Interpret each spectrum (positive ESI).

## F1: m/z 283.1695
Mz:81.0702 intensity:5 id:C6H9+ | Mz:109.1015 intensity:11 id:C8H13+ | Mz:117.0700 intensity:11 id:C9H9+ | Mz:137.0963 intensity:89 id:C9H13O+ | Mz:145.0650 intensity:100 id:C10H9O+ | Mz:183.1013 intensity:8 | Mz:209.1331 intensity:6 id:C16H17+ (C3H6O2 lost) | Mz:223.1477 intensity:5 | Mz:268.9778 intensity:5 | Mz:283.1690 intensity:18 id:precursor
ID: Composition C19H23O2+; not identified further. tR 552 s.

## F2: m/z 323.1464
Mz:82.1167 intensity:7 | Mz:95.0862 intensity:8 id:C7H11+ | Mz:107.0859 intensity:9 id:C8H11+ | Mz:192.9321 intensity:6 | Mz:251.1260 intensity:31 id:C12H20NaO4+ (C3H4O2 lost) | Mz:323.1465 intensity:100 id:precursor
ID: Composition C15H24NaO6+; not identified further. tR 523 s.

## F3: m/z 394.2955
Mz:57.0707 intensity:12 id:C4H9+ | Mz:70.9500 intensity:3 | Mz:74.0971 intensity:100 id:C4H12N+ | Mz:84.0648 intensity:4 | Mz:326.0698 intensity:4
ID: Composition C23H40NO4+; not identified further. tR 511 s.

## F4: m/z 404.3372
Mz:57.0706 intensity:10 id:C4H9+ | Mz:74.0970 intensity:100 id:C4H12N+ | Mz:75.1002 intensity:9 | Mz:140.0377 intensity:35 | Mz:218.8798 intensity:15 | Mz:303.3297 intensity:8
ID: Composition C22H46NO5+; not identified further. This ion alone may not settle the call. tR 552 s.

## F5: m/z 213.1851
Mz:69.0705 intensity:24 id:C5H9+ | Mz:71.0499 intensity:20 id:C4H7O+ | Mz:81.0705 intensity:65 id:C6H9+ | Mz:83.0862 intensity:23 id:C6H11+ | Mz:93.0703 intensity:23 id:C7H9+ | Mz:95.0860 intensity:100 id:C7H11+ | Mz:107.0860 intensity:22 id:C8H11+ | Mz:121.1014 intensity:28 | Mz:135.1168 intensity:23 id:C10H15+ (C3H10O2 lost) | Mz:213.1850 intensity:77 id:precursor
ID: Likely formula C13H24O2 ([M+H]+, ion C13H25O2+). tR 538 s.

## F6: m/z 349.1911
Mz:71.0499 intensity:6 id:C4H7O+ | Mz:110.0970 intensity:5 id:C7H12N+ | Mz:167.0854 intensity:19 id:C13H11+ | Mz:194.0728 intensity:100 id:C14H10O+• | Mz:194.0934 intensity:4 | Mz:195.0801 intensity:13 | Mz:212.1078 intensity:5 id:C14H14NO+ | Mz:234.1284 intensity:7 id:C17H16N+ | Mz:262.1232 intensity:9 id:C18H16NO+ (C4H9NO lost) | Mz:279.1494 intensity:9 id:C18H19N2O+ (C4H6O lost)
ID: Composition C22H25N2O2+; not identified further. tR 545 s.

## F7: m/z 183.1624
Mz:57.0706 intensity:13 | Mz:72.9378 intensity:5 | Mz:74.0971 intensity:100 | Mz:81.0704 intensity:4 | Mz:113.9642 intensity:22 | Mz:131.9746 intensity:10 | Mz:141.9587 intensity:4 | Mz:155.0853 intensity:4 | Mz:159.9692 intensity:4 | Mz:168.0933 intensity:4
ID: Unknown. tR 540 s.

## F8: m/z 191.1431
Mz:57.0706 intensity:27 id:C4H9+ | Mz:107.0858 intensity:32 id:C8H11+ (C5H8O lost) | Mz:116.9663 intensity:23 | Mz:121.1015 intensity:33 id:C9H13+ (C4H6O lost) | Mz:135.1169 intensity:75 id:C10H15+ (C3H4O lost) | Mz:139.9822 intensity:54 | Mz:161.1314 intensity:19 | Mz:163.1116 intensity:36 id:C11H15O+ (C2H4 lost) | Mz:167.9770 intensity:69 | Mz:191.1431 intensity:100 id:precursor
ID: Composition C13H19O+; not identified further. tR 543 s.

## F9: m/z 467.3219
Mz:57.0706 intensity:6 id:C4H9+ | Mz:59.0499 intensity:10 id:C3H7O+ | Mz:74.0971 intensity:41 | Mz:75.1003 intensity:5 | Mz:101.0602 intensity:100 id:C5H9O2+ | Mz:121.0649 intensity:4 id:C8H9O+ | Mz:153.0561 intensity:4 | Mz:176.1049 intensity:3 | Mz:303.0645 intensity:4 | Mz:394.3857 intensity:3
ID: Composition C23H47O9+; not identified further. This ion alone may not settle the call. tR 480 s.

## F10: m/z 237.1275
Mz:81.0702 intensity:10 id:C6H9+ | Mz:83.0498 intensity:27 id:C5H7O+ | Mz:95.0857 intensity:11 id:C7H11+ | Mz:121.1016 intensity:12 id:C9H13+ | Mz:139.1118 intensity:36 | Mz:181.1220 intensity:24 | Mz:208.0889 intensity:37 id:C15H12O+• | Mz:213.9223 intensity:16 | Mz:222.1043 intensity:88 id:C16H14O+• | Mz:237.1278 intensity:100 id:precursor
ID: Ion formula probably C17H17O+. tR 558 s.

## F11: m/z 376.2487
Mz:57.0707 intensity:10 id:C4H9+ | Mz:58.0661 intensity:6 id:C3H8N+ | Mz:74.0971 intensity:100 id:C4H12N+ | Mz:91.0553 intensity:11 id:C7H7+ | Mz:164.8882 intensity:6 | Mz:195.1174 intensity:6 id:C15H15+
ID: Composition C22H34NO4+; not identified further. tR 493 s.

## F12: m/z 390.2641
Mz:57.0706 intensity:10 id:C4H9+ | Mz:60.9465 intensity:4 | Mz:62.0271 intensity:4 | Mz:74.0971 intensity:100 id:C4H12N+ | Mz:75.1004 intensity:5 | Mz:86.0601 intensity:7 id:C4H8NO+ | Mz:219.2665 intensity:16 | Mz:295.2894 intensity:4
ID: Composition C23H36NO4+; not identified further. tR 539 s.

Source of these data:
Source given for the study: environmental samples
MS platform: Q Exactive HF
Preparation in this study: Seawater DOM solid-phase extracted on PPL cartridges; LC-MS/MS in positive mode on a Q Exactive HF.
Method: LC-MS/MS positive mode, Q Exactive HF
Material: seawater dissolved organic matter
Extract: PPL solid-phase extraction
Setting: incubation experiment E3
Dataset: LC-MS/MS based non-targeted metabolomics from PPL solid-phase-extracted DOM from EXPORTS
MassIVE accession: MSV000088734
